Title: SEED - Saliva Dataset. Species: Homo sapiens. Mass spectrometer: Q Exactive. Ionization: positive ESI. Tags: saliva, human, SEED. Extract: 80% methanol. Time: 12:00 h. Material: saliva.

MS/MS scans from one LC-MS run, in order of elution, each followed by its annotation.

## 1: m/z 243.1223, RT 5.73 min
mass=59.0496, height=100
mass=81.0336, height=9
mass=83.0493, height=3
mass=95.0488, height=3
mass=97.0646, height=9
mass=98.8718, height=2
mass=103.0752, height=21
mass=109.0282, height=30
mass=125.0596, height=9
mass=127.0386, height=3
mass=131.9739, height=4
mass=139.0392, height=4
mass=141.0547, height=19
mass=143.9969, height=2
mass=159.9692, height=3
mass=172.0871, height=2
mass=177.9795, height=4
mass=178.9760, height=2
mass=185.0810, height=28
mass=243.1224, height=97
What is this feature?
The ion is C12H19O5+. Estimated probability 0.99.
Assigned peaks: 243.1224: C12H19O5+ (precursor) | 185.0810: C9H13O4+ | 141.0547: C7H9O3+ | 139.0392: C7H7O3+ | 125.0596: C7H9O2+ | 109.0282: C6H5O2+ | 103.0752: C5H11O2+ | 97.0646: C6H9O+ | 81.0336: C5H5O+ | 59.0496: C3H7O+

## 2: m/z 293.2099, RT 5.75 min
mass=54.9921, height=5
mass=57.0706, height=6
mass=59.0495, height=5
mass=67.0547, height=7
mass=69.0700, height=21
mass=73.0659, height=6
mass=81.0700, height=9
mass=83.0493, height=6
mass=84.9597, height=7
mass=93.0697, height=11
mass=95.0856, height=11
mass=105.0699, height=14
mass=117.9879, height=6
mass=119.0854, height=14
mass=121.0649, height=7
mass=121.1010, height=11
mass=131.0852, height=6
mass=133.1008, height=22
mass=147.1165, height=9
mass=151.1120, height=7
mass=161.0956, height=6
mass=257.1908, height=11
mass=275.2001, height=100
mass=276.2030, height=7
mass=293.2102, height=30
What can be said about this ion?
The ion is C18H29O3+. Estimated probability 0.95.
Assigned peaks: 293.2102: C18H29O3+ (precursor) | 275.2001: C18H27O2+ | 257.1908: C18H25O+ | 161.0956: C11H13O+ | 151.1120: C10H15O+ | 147.1165: C11H15+ | 133.1008: C10H13+ | 131.0852: C10H11+ | 121.1010: C9H13+ | 121.0649: C8H9O+ | 119.0854: C9H11+ | 105.0699: C8H9+ | 95.0856: C7H11+ | 93.0697: C7H9+ | 83.0493: C5H7O+ | 81.0700: C6H9+ | 69.0700: C5H9+ | 67.0547: C5H7+ | 59.0495: C3H7O+ | 57.0706: C4H9+

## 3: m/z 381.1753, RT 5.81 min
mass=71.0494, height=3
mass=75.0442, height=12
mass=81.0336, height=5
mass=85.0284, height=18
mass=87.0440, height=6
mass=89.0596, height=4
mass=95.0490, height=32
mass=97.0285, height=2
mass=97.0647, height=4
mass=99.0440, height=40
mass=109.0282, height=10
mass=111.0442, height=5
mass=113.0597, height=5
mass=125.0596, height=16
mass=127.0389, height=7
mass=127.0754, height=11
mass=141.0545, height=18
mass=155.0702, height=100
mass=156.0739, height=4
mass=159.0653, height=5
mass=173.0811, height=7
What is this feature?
The ion is C16H29O10+. Estimated probability 0.98.
Possible structures for C16H30O11 [M+H-H2O]+ (probability): COCC1OC(OC2C(COC)OC(O)C(OC)C2O)C(OC)C(O)C1O, p=30% | COCC1OC(OC2C(COC)OC(O)C(O)C2OC)C(O)C(OC)C1O, p=12% | none of these, p=58%
Assigned peaks: 173.0811: C8H13O4+ | 159.0653: C7H11O4+ | 155.0702: C8H11O3+ | 141.0545: C7H9O3+ | 127.0754: C7H11O2+ | 127.0389: C6H7O3+ | 125.0596: C7H9O2+ | 113.0597: C6H9O2+ | 111.0442: C6H7O2+ | 109.0282: C6H5O2+ | 99.0440: C5H7O2+ | 97.0647: C6H9O+ | 95.0490: C6H7O+ | 87.0440: C4H7O2+ | 85.0284: C4H5O2+ | 81.0336: C5H5O+ | 75.0442: C3H7O2+

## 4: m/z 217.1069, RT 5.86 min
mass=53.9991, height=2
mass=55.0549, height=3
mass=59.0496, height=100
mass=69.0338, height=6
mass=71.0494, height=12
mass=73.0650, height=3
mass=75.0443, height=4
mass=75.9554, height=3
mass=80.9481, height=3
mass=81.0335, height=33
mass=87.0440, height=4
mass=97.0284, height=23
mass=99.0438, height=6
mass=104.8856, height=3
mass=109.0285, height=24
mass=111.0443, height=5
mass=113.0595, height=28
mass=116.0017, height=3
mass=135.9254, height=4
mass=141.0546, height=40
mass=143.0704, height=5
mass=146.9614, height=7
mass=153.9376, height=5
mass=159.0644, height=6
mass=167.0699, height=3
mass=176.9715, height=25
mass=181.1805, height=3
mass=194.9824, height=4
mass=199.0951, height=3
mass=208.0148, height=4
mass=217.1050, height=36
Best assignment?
The ion is C10H17O5+. Estimated probability 0.93.
Assigned peaks: 217.1050: C10H17O5+ (precursor) | 159.0644: C7H11O4+ | 143.0704: C7H11O3+ | 141.0546: C7H9O3+ | 113.0595: C6H9O2+ | 111.0443: C6H7O2+ | 109.0285: C6H5O2+ | 99.0438: C5H7O2+ | 97.0284: C5H5O2+ | 87.0440: C4H7O2+ | 81.0335: C5H5O+ | 71.0494: C4H7O+ | 69.0338: C4H5O+ | 59.0496: C3H7O+

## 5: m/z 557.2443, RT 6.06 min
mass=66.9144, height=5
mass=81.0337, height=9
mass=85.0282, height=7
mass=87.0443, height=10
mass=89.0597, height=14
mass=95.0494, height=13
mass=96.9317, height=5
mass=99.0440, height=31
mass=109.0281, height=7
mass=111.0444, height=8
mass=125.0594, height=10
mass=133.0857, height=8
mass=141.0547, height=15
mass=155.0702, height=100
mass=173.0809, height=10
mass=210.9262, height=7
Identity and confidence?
The ion is C23H41O15+. Estimated probability 0.97.
Assigned peaks: 173.0809: C8H13O4+ | 155.0702: C8H11O3+ | 141.0547: C7H9O3+ | 133.0857: C6H13O3+ | 125.0594: C7H9O2+ | 111.0444: C6H7O2+ | 109.0281: C6H5O2+ | 99.0440: C5H7O2+ | 95.0494: C6H7O+ | 89.0597: C4H9O2+ | 87.0443: C4H7O2+ | 85.0282: C4H5O2+ | 81.0337: C5H5O+
